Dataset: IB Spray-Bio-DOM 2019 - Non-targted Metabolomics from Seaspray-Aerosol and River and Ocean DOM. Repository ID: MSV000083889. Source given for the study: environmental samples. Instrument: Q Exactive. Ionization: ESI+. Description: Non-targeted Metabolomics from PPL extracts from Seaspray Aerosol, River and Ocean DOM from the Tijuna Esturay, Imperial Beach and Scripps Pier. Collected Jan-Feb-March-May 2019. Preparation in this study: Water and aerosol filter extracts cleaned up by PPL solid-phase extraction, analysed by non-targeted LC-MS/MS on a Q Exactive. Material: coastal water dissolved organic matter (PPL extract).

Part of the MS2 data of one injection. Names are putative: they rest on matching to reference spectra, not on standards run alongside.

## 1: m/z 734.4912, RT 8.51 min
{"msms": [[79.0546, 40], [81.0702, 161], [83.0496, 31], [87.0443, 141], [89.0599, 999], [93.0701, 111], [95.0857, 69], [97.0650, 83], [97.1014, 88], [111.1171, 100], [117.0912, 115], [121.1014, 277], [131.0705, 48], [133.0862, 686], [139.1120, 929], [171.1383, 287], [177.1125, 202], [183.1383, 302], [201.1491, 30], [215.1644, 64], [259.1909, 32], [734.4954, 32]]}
Likely formula C34H68O15 ([M+NH4]+, ion C34H72NO15+). Class: Fatty Acyls.
Peaks:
81.0702 C6H9+
87.0443 C4H7O2+
89.0599 C4H9O2+
93.0701 C7H9+
95.0857 C7H11+
97.0650 C6H9O+
97.1014 C7H13+
111.1171 C8H15+
117.0912 C6H13O2+
121.1014 C9H13+
131.0705 C6H11O3+
133.0862 C6H13O3+
139.1120 C9H15O+
171.1383 C10H19O2+
177.1125 C8H17O4+
183.1383 C11H19O2+
215.1644 C12H23O3+
734.4954 precursor

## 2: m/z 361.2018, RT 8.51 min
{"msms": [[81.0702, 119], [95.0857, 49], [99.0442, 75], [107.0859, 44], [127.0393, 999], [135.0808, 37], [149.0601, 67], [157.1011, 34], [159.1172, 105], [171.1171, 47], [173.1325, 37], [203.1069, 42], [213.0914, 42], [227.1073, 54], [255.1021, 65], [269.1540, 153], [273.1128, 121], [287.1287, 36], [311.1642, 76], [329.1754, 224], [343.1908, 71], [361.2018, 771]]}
The ion is C21H29O5+.
Peaks:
81.0702 C6H9+
95.0857 C7H11+
99.0442 C5H7O2+
107.0859 C8H11+
127.0393 C6H7O3+
149.0601 C9H9O2+
159.1172 C12H15+
171.1171 C13H15+ loss of C8H14O5
203.1069 C13H15O2+ loss of C8H14O3
213.0914 C14H13O2+ loss of C7H16O3
227.1073 C15H15O2+ loss of C6H14O3
269.1540 C18H21O2+ loss of C3H8O3
273.1128 C16H17O4+ loss of C5H12O
311.1642 C20H23O3+ loss of CH6O2
329.1754 C20H25O4+ loss of CH4O
343.1908 C21H27O4+ loss of H2O
361.2018 precursor

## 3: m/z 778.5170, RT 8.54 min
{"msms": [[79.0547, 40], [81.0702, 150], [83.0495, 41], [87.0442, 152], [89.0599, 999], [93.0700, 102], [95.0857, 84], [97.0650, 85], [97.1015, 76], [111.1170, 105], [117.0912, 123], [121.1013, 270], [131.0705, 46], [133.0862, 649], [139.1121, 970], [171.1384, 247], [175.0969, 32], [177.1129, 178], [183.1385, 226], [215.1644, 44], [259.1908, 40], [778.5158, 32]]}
Likely formula C36H72O16 ([M+NH4]+, ion C36H76NO16+).
Peaks:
79.0547 C6H7+
81.0702 C6H9+
83.0495 C5H7O+
87.0442 C4H7O2+
89.0599 C4H9O2+
93.0700 C7H9+
95.0857 C7H11+
97.0650 C6H9O+
97.1015 C7H13+
111.1170 C8H15+
117.0912 C6H13O2+
121.1013 C9H13+
131.0705 C6H11O3+
133.0862 C6H13O3+
139.1121 C9H15O+
171.1384 C10H19O2+
177.1129 C8H17O4+
183.1385 C11H19O2+
215.1644 C12H23O3+
259.1908 C14H27O4+
778.5158 precursor

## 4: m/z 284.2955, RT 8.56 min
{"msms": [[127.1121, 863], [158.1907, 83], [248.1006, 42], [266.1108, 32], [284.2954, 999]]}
The ion is C18H38NO+.
Peaks:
127.1121 C8H15O+ loss of C10H23N
158.1907 C10H24N+ loss of C8H14O
284.2954 precursor

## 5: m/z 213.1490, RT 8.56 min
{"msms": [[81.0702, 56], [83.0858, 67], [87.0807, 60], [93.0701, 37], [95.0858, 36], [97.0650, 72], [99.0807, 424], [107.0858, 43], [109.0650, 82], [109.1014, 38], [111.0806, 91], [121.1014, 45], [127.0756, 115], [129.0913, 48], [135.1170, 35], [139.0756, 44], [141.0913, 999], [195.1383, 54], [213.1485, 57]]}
The ion is C12H21O3+.
Peaks:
81.0702 C6H9+ loss of C6H12O3
83.0858 C6H11+ loss of C6H10O3
87.0807 C5H11O+ loss of C7H10O2
97.0650 C6H9O+ loss of C6H12O2
99.0807 C6H11O+ loss of C6H10O2
107.0858 C8H11+ loss of C4H10O3
109.0650 C7H9O+ loss of C5H12O2
111.0806 C7H11O+ loss of C5H10O2
121.1014 C9H13+ loss of C3H8O3
127.0756 C7H11O2+ loss of C5H10O
129.0913 C7H13O2+ loss of C5H8O
139.0756 C8H11O2+ loss of C4H10O
141.0913 C8H13O2+ loss of C4H8O
195.1383 C12H19O2+ loss of H2O
213.1485 precursor

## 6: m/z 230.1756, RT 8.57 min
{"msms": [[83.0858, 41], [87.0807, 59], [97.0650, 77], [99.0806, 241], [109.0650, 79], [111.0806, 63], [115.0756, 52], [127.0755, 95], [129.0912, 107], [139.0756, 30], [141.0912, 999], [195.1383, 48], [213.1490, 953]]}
Likely formula C12H20O3 ([M+NH4]+, ion C12H24NO3+).
Peaks:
83.0858 C6H11+ loss of C6H13NO3
87.0807 C5H11O+ loss of C7H13NO2
97.0650 C6H9O+ loss of C6H15NO2
99.0806 C6H11O+ loss of C6H13NO2
109.0650 C7H9O+ loss of C5H15NO2
111.0806 C7H11O+ loss of C5H13NO2
115.0756 C6H11O2+ loss of C6H13NO
127.0755 C7H11O2+ loss of C5H13NO
129.0912 C7H13O2+ loss of C5H11NO
141.0912 C8H13O2+ loss of C4H11NO
195.1383 C12H19O2+ loss of H2O + NH3
213.1490 C12H21O3+ loss of NH3

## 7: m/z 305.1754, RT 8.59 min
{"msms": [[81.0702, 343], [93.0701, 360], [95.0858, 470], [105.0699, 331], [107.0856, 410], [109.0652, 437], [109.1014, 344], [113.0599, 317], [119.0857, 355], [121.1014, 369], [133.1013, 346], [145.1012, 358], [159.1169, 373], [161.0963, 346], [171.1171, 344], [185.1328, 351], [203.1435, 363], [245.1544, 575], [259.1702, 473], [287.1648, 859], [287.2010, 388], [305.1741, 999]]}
The ion is C18H25O4+.
Peaks:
81.0702 C6H9+
93.0701 C7H9+
95.0858 C7H11+
105.0699 C8H9+
107.0856 C8H11+ loss of C10H14O4
109.0652 C7H9O+ loss of C11H16O3
109.1014 C8H13+ loss of C10H12O4
113.0599 C6H9O2+ loss of C12H16O2
119.0857 C9H11+ loss of C9H14O4
121.1014 C9H13+ loss of C9H12O4
133.1013 C10H13+ loss of C8H12O4
145.1012 C11H13+ loss of C7H12O4
159.1169 C12H15+ loss of C6H10O4
161.0963 C11H13O+ loss of C7H12O3
171.1171 C13H15+ loss of C5H10O4
185.1328 C14H17+ loss of C4H8O4
203.1435 C14H19O+ loss of C4H6O3
245.1544 C16H21O2+ loss of C2H4O2
259.1702 C17H23O2+ loss of CH2O2
287.1648 C18H23O3+ loss of H2O
305.1741 precursor

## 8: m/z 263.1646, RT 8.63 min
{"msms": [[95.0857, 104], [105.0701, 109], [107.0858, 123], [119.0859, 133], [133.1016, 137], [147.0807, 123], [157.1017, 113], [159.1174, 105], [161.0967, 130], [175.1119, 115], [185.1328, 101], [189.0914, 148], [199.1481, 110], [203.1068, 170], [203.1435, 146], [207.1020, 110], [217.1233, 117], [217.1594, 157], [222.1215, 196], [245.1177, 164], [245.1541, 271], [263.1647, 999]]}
The ion is C16H23O3+.
Peaks:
95.0857 C7H11+ loss of C9H12O3
105.0701 C8H9+ loss of C8H14O3
107.0858 C8H11+ loss of C8H12O3
119.0859 C9H11+ loss of C7H12O3
133.1016 C10H13+ loss of C6H10O3
147.0807 C10H11O+ loss of C6H12O2
157.1017 C12H13+ loss of C4H10O3
159.1174 C12H15+ loss of C4H8O3
161.0967 C11H13O+ loss of C5H10O2
175.1119 C12H15O+ loss of C4H8O2
185.1328 C14H17+ loss of C2H6O3
189.0914 C12H13O2+ loss of C4H10O
199.1481 C15H19+ loss of CH2O2 + H2O
203.1068 C13H15O2+ loss of C3H8O
203.1435 C14H19O+ loss of C2H4O2
207.1020 C12H15O3+ loss of C4H8
217.1233 C14H17O2+ loss of C2H6O
217.1594 C15H21O+ loss of CH2O2
245.1541 C16H21O2+ loss of H2O
263.1647 precursor
Structure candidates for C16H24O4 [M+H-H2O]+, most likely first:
CC1CCCC=CC2CC(O)CC2C(O)C=CC(=O)O1, p=0.45
other, p=0.55

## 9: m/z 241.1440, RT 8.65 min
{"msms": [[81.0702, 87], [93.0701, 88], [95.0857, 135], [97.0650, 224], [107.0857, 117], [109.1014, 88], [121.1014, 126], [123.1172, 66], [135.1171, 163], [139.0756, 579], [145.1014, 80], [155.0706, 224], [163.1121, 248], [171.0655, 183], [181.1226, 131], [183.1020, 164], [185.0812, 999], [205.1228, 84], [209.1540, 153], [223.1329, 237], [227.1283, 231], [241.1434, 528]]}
Likely formula C13H20O4 ([M+H]+, ion C13H21O4+).
Peaks:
81.0702 C6H9+ loss of C7H12O4
93.0701 C7H9+ loss of C6H12O4
95.0857 C7H11+ loss of C6H10O4
97.0650 C6H9O+ loss of C7H12O3
107.0857 C8H11+ loss of C5H10O4
109.1014 C8H13+ loss of C5H8O4
121.1014 C9H13+ loss of C4H8O4
123.1172 C9H15+ loss of C4H6O4
135.1171 C10H15+ loss of C3H6O4
139.0756 C8H11O2+ loss of C5H10O2
145.1014 C11H13+ loss of C2H8O4
155.0706 C8H11O3+ loss of C5H10O
163.1121 C11H15O+ loss of C2H6O3
171.0655 C8H11O4+ loss of C5H10
181.1226 C11H17O2+ loss of C2H4O2
183.1020 C10H15O3+ loss of C3H6O
185.0812 C9H13O4+ loss of C4H8
205.1228 C13H17O2+ loss of 2 H2O
223.1329 C13H19O3+ loss of H2O
227.1283 C12H19O4+ loss of CH2
241.1434 precursor

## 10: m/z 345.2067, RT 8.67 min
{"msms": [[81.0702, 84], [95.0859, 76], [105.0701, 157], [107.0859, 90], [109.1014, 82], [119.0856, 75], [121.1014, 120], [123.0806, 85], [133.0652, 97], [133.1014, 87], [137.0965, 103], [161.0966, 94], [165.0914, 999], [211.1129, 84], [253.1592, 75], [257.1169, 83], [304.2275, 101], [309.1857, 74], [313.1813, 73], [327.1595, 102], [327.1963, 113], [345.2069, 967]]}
The ion is C21H29O4+.
Peaks:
81.0702 C6H9+
95.0859 C7H11+
105.0701 C8H9+
107.0859 C8H11+
109.1014 C8H13+
119.0856 C9H11+
121.1014 C9H13+
123.0806 C8H11O+
133.0652 C9H9O+
133.1014 C10H13+
137.0965 C9H13O+
161.0966 C11H13O+ loss of C10H16O3
165.0914 C10H13O2+ loss of C11H16O2
211.1129 C15H15O+ loss of C6H14O3
253.1592 C18H21O+ loss of C3H8O3
257.1169 C16H17O3+ loss of C5H12O
309.1857 C21H25O2+ loss of 2 H2O
313.1813 C20H25O3+ loss of CH4O
327.1963 C21H27O3+ loss of H2O
345.2069 precursor

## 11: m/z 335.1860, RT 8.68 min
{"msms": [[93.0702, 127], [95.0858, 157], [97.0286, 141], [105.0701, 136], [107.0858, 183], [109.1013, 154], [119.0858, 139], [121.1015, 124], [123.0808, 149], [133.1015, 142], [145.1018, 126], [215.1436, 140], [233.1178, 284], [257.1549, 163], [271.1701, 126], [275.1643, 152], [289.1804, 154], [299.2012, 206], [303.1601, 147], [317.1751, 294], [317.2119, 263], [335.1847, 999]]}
The ion is C19H27O5+.
Peaks:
93.0702 C7H9+
95.0858 C7H11+
97.0286 C5H5O2+
105.0701 C8H9+
107.0858 C8H11+
109.1013 C8H13+
119.0858 C9H11+
121.1015 C9H13+
123.0808 C8H11O+
133.1015 C10H13+
145.1018 C11H13+ loss of C8H14O5
215.1436 C15H19O+ loss of C4H8O4
233.1178 C14H17O3+ loss of C5H10O2
257.1549 C17H21O2+ loss of C2H6O3
271.1701 C18H23O2+ loss of CH2O2 + H2O
275.1643 C17H23O3+ loss of C2H4O2
289.1804 C18H25O3+ loss of CH2O2
303.1601 C18H23O4+ loss of CH4O
317.1751 C19H25O4+ loss of H2O
335.1847 precursor

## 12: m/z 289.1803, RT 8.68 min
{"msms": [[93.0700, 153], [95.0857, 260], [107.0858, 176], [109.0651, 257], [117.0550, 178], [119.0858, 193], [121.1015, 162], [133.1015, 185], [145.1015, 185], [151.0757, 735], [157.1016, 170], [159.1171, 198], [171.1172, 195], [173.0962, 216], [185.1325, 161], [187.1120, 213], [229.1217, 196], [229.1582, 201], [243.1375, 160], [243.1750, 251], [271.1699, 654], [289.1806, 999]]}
The ion is C18H25O3+.
Peaks:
93.0700 C7H9+ loss of C11H16O3
95.0857 C7H11+ loss of C11H14O3
107.0858 C8H11+ loss of C10H14O3
109.0651 C7H9O+ loss of C11H16O2
117.0550 C5H9O3+ loss of C13H16
119.0858 C9H11+ loss of C9H14O3
121.1015 C9H13+ loss of C9H12O3
133.1015 C10H13+ loss of C8H12O3
145.1015 C11H13+ loss of C7H12O3
151.0757 C9H11O2+ loss of C9H14O
157.1016 C12H13+ loss of C6H12O3
159.1171 C12H15+ loss of C6H10O3
171.1172 C13H15+ loss of C5H10O3
173.0962 C12H13O+ loss of C6H12O2
185.1325 C14H17+ loss of C4H8O3
187.1120 C13H15O+ loss of C5H10O2
229.1582 C16H21O+ loss of C2H4O2
243.1375 C16H19O2+ loss of C2H6O
243.1750 C17H23O+ loss of CH2O2
271.1699 C18H23O2+ loss of H2O
289.1806 precursor

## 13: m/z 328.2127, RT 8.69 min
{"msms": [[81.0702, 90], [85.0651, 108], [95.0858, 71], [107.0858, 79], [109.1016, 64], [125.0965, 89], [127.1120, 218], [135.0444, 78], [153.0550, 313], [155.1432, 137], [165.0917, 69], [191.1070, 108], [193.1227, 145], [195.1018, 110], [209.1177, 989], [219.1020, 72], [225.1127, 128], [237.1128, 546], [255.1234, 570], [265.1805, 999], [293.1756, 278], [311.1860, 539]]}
Likely formula C17H26O5 ([M+NH4]+, ion C17H30NO5+).
Peaks:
81.0702 C6H9+
85.0651 C5H9O+
95.0858 C7H11+
107.0858 C8H11+
109.1016 C8H13+
125.0965 C8H13O+
127.1120 C8H15O+
135.0444 C8H7O2+ loss of C9H23NO3
153.0550 C8H9O3+ loss of C9H21NO2
155.1432 C10H19O+ loss of C7H11NO4
165.0917 C10H13O2+ loss of C7H17NO3
193.1227 C12H17O2+ loss of C5H13NO3
195.1018 C11H15O3+ loss of C6H15NO2
209.1177 C12H17O3+ loss of C5H13NO2
225.1127 C12H17O4+ loss of C5H13NO
255.1234 C13H19O5+ loss of C4H11N
265.1805 C16H25O3+ loss of CH5NO2
293.1756 C17H25O4+ loss of H2O + NH3
311.1860 C17H27O5+ loss of NH3

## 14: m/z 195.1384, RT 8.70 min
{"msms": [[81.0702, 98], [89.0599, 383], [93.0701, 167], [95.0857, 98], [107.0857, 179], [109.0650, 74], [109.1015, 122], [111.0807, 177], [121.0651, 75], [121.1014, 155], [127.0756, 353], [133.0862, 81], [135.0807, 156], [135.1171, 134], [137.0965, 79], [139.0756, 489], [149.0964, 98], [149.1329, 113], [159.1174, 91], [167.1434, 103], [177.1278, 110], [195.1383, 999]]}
The ion is C12H19O2+.
Peaks:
81.0702 C6H9+ loss of C6H10O2
93.0701 C7H9+ loss of C5H10O2
95.0857 C7H11+ loss of C5H8O2
107.0857 C8H11+ loss of C4H8O2
109.0650 C7H9O+ loss of C5H10O
109.1015 C8H13+ loss of C4H6O2
111.0807 C7H11O+ loss of C5H8O
121.0651 C8H9O+ loss of C4H10O
121.1014 C9H13+ loss of C3H6O2
127.0756 C7H11O2+ loss of C5H8
135.0807 C9H11O+ loss of C3H8O
135.1171 C10H15+ loss of C2H4O2
137.0965 C9H13O+ loss of C3H6O
139.0756 C8H11O2+ loss of C4H8
149.0964 C10H13O+ loss of C2H6O
149.1329 C11H17+ loss of CH2O2
159.1174 C12H15+ loss of 2 H2O
167.1434 C11H19O+ loss of CO
177.1278 C12H17O+ loss of H2O
195.1383 precursor

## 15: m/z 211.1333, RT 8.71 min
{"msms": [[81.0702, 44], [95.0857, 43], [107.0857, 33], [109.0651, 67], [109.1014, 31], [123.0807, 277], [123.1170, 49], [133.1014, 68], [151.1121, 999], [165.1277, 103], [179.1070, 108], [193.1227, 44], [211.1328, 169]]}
Likely formula C12H18O3 ([M+H]+, ion C12H19O3+).
Peaks:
81.0702 C6H9+ loss of C6H10O3
95.0857 C7H11+ loss of C5H8O3
109.0651 C7H9O+ loss of C5H10O2
123.0807 C8H11O+ loss of C4H8O2
123.1170 C9H15+ loss of C3H4O3
133.1014 C10H13+ loss of C2H6O3
151.1121 C10H15O+ loss of C2H4O2
165.1277 C11H17O+ loss of CH2O2
179.1070 C11H15O2+ loss of CH4O
193.1227 C12H17O2+ loss of H2O
211.1328 precursor
Structure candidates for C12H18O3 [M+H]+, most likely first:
Jasmonic acid, CCC=CCC1C(=O)CCC1CC(=O)O, p=0.21
CCCc1oc(CCC(=O)O)c(C)c1C (in silico), p=0.09
other, p=0.70

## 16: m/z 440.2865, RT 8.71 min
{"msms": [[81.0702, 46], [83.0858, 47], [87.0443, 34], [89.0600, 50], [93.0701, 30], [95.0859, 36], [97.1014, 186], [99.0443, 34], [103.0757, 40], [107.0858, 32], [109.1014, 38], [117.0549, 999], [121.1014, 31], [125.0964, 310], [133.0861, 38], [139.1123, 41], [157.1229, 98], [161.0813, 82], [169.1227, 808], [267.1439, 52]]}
Likely formula C20H38O9 ([M+NH4]+, ion C20H42NO9+).
Peaks:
81.0702 C6H9+
83.0858 C6H11+
89.0600 C4H9O2+
97.1014 C7H13+
103.0757 C5H11O2+
117.0549 C5H9O3+
125.0964 C8H13O+
139.1123 C9H15O+
157.1229 C9H17O2+
161.0813 C7H13O4+
169.1227 C10H17O2+
267.1439 C11H23O7+ loss of C9H19NO2

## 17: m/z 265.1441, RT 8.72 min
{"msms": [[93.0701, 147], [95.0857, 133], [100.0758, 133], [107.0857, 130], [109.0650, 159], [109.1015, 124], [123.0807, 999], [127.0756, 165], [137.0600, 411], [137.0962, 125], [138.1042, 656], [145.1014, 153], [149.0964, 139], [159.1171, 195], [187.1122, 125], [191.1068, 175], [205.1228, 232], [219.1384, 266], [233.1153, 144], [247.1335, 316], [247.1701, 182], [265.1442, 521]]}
The ion is C15H21O4+.
Peaks:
93.0701 C7H9+ loss of C8H12O4
95.0857 C7H11+ loss of C8H10O4
107.0857 C8H11+ loss of C7H10O4
109.0650 C7H9O+ loss of C8H12O3
109.1015 C8H13+ loss of C7H8O4
123.0807 C8H11O+ loss of C7H10O3
127.0756 C7H11O2+ loss of C8H10O2
137.0600 C8H9O2+ loss of C7H12O2
137.0962 C9H13O+ loss of C6H8O3
145.1014 C11H13+ loss of C4H8O4
149.0964 C10H13O+ loss of C5H8O3
159.1171 C12H15+ loss of C3H6O4
187.1122 C13H15O+ loss of C2H6O3
191.1068 C12H15O2+ loss of C3H6O2
205.1228 C13H17O2+ loss of C2H4O2
219.1384 C14H19O2+ loss of CH2O2
247.1335 C15H19O3+ loss of H2O
265.1442 precursor

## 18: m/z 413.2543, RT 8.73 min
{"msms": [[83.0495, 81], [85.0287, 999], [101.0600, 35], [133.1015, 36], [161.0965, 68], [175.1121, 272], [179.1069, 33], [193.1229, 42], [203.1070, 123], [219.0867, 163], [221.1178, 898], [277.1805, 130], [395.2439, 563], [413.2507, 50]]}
Ion formula probably C22H37O7+.
Peaks:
83.0495 C5H7O+
85.0287 C4H5O2+
161.0965 C11H13O+
175.1121 C12H15O+
193.1229 C12H17O2+
203.1070 C13H15O2+
219.0867 C9H15O6+ loss of C13H22O
221.1178 C13H17O3+ loss of C9H20O4
277.1805 C17H25O3+ loss of C5H12O4
395.2439 C22H35O6+ loss of H2O
413.2507 precursor

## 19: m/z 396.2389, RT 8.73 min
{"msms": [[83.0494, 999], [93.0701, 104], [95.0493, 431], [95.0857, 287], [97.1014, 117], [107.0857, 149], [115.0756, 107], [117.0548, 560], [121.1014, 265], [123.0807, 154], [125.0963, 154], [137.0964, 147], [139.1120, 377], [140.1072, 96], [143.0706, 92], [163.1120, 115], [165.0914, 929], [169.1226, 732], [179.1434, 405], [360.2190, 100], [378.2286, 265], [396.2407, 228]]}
The ion is C21H34NO6+.
Peaks:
83.0494 C5H7O+
93.0701 C7H9+
95.0493 C6H7O+
95.0857 C7H11+
97.1014 C7H13+
107.0857 C8H11+
115.0756 C6H11O2+
117.0548 C5H9O3+
121.1014 C9H13+
123.0807 C8H11O+
125.0963 C8H13O+
137.0964 C9H13O+
139.1120 C9H15O+
140.1072 C8H14NO+
143.0706 C7H11O3+
163.1120 C11H15O+
165.0914 C10H13O2+
169.1226 C10H17O2+
179.1434 C12H19O+
378.2286 C21H32NO5+ loss of H2O
396.2407 precursor

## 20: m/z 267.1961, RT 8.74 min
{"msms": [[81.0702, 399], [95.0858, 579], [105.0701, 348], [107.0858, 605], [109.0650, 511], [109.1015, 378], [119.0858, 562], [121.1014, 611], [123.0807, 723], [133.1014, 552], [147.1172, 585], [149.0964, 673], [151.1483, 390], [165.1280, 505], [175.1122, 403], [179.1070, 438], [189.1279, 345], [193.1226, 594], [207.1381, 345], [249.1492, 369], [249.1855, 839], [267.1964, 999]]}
The ion is C16H27O3+.
Peaks:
81.0702 C6H9+ loss of C10H18O3
95.0858 C7H11+ loss of C9H16O3
105.0701 C8H9+ loss of C8H18O3
107.0858 C8H11+ loss of C8H16O3
109.0650 C7H9O+ loss of C9H18O2
109.1015 C8H13+ loss of C8H14O3
119.0858 C9H11+ loss of C7H16O3
121.1014 C9H13+ loss of C7H14O3
123.0807 C8H11O+ loss of C8H16O2
133.1014 C10H13+ loss of C6H14O3
147.1172 C11H15+ loss of C5H12O3
149.0964 C10H13O+ loss of C6H14O2
151.1483 C11H19+ loss of C5H8O3
165.1280 C11H17O+ loss of C5H10O2
179.1070 C11H15O2+ loss of C5H12O
189.1279 C13H17O+ loss of C3H10O2
193.1226 C12H17O2+ loss of C4H10O
207.1381 C13H19O2+ loss of C3H8O
249.1855 C16H25O2+ loss of H2O
267.1964 precursor

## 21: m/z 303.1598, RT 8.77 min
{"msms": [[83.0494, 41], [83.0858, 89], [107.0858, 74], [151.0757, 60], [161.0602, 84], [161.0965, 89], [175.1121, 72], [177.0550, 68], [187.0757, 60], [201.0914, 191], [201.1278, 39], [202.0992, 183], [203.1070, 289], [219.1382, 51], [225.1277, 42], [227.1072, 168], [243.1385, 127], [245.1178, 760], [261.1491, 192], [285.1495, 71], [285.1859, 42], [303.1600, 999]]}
The ion is C18H23O4+.
Peaks:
83.0494 C5H7O+
83.0858 C6H11+
107.0858 C8H11+ loss of C10H12O4
151.0757 C9H11O2+ loss of C9H12O2
161.0602 C10H9O2+ loss of C8H14O2
161.0965 C11H13O+ loss of C7H10O3
175.1121 C12H15O+ loss of C6H8O3
177.0550 C10H9O3+ loss of C8H14O
187.0757 C12H11O2+ loss of C6H12O2
201.0914 C13H13O2+ loss of C5H10O2
201.1278 C14H17O+ loss of C4H6O3
202.0992 C13H14O2+•
203.1070 C13H15O2+ loss of C5H8O2
219.1382 C14H19O2+ loss of C4H4O2
225.1277 C16H17O+ loss of C2H6O3
227.1072 C15H15O2+ loss of C3H8O2
243.1385 C16H19O2+ loss of C2H4O2
245.1178 C15H17O3+ loss of C3H6O
261.1491 C16H21O3+ loss of C2H2O
285.1495 C18H21O3+ loss of H2O
303.1600 precursor

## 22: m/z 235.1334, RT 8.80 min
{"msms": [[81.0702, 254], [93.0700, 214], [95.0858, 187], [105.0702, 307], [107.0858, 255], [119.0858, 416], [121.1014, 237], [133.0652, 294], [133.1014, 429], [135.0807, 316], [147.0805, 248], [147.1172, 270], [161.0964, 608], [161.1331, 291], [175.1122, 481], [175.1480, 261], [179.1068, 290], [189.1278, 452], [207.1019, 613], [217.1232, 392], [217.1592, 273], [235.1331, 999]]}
The ion is C14H19O3+.
Peaks:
81.0702 C6H9+ loss of C8H10O3
93.0700 C7H9+ loss of C7H10O3
95.0858 C7H11+ loss of C7H8O3
105.0702 C8H9+ loss of C6H10O3
107.0858 C8H11+ loss of C6H8O3
119.0858 C9H11+ loss of C5H8O3
121.1014 C9H13+ loss of C5H6O3
133.0652 C9H9O+ loss of C5H10O2
133.1014 C10H13+ loss of C4H6O3
135.0807 C9H11O+ loss of C5H8O2
147.0805 C10H11O+ loss of C4H8O2
147.1172 C11H15+ loss of C3H4O3
161.0964 C11H13O+ loss of C3H6O2
161.1331 C12H17+ loss of C2H2O3
175.1122 C12H15O+ loss of C2H4O2
179.1068 C11H15O2+ loss of C3H4O
189.1278 C13H17O+ loss of CH2O2
207.1019 C12H15O3+ loss of C2H4
217.1232 C14H17O2+ loss of H2O
235.1331 precursor

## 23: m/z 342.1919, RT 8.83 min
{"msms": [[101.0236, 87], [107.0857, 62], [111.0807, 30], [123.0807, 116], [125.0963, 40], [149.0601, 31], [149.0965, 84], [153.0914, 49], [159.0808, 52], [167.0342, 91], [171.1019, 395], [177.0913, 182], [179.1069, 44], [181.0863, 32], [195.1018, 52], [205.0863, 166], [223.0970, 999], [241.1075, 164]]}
Likely formula C17H24O6 ([M+NH4]+, ion C17H28NO6+).
Peaks:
101.0236 C4H5O3+
107.0857 C8H11+
123.0807 C8H11O+
149.0965 C10H13O+ loss of C7H15NO5
153.0914 C9H13O2+ loss of C8H15NO4
159.0808 C11H11O+ loss of C6H17NO5
167.0342 C8H7O4+ loss of C9H21NO2
171.1019 C9H15O3+ loss of C8H13NO3
177.0913 C11H13O2+ loss of C6H15NO4
179.1069 C11H15O2+ loss of C6H13NO4
195.1018 C11H15O3+ loss of C6H13NO3
223.0970 C12H15O4+ loss of C5H13NO2
241.1075 C12H17O5+ loss of C5H11NO

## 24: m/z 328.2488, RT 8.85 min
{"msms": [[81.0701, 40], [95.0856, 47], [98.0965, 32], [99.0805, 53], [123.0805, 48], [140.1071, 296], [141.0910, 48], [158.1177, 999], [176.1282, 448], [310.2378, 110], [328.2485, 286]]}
[M+H]+ of C18H33NO4; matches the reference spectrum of CC(C)CC1NC(=O)CCCCCCCC(C)OC(=O)CC1O.
Peaks:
123.0805 C8H11O+
140.1071 C8H14NO+ loss of C10H20O3
158.1177 C8H16NO2+ loss of C10H18O2
176.1282 C8H18NO3+ loss of C10H16O
310.2378 C18H32NO3+ loss of H2O
328.2485 precursor

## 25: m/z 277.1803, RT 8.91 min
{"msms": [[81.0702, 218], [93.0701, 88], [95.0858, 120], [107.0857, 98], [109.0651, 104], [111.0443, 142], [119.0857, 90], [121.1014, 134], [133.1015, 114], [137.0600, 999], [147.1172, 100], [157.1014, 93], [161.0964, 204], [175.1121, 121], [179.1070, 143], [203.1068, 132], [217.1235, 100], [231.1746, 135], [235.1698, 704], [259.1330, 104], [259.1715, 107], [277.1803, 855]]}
The ion is C17H25O3+.
Peaks:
81.0702 C6H9+ loss of C11H16O3
93.0701 C7H9+ loss of C10H16O3
95.0858 C7H11+ loss of C10H14O3
107.0857 C8H11+ loss of C9H14O3
109.0651 C7H9O+ loss of C10H16O2
111.0443 C6H7O2+ loss of C11H18O
119.0857 C9H11+ loss of C8H14O3
121.1014 C9H13+ loss of C8H12O3
133.1015 C10H13+ loss of C7H12O3
137.0600 C8H9O2+ loss of C9H16O
147.1172 C11H15+ loss of C6H10O3
157.1014 C12H13+ loss of C5H12O3
161.0964 C11H13O+ loss of C6H12O2
175.1121 C12H15O+ loss of C5H10O2
179.1070 C11H15O2+ loss of C6H10O
203.1068 C13H15O2+ loss of C4H10O
217.1235 C14H17O2+ loss of C3H8O
231.1746 C16H23O+ loss of CH2O2
235.1698 C15H23O2+ loss of C2H2O
277.1803 precursor
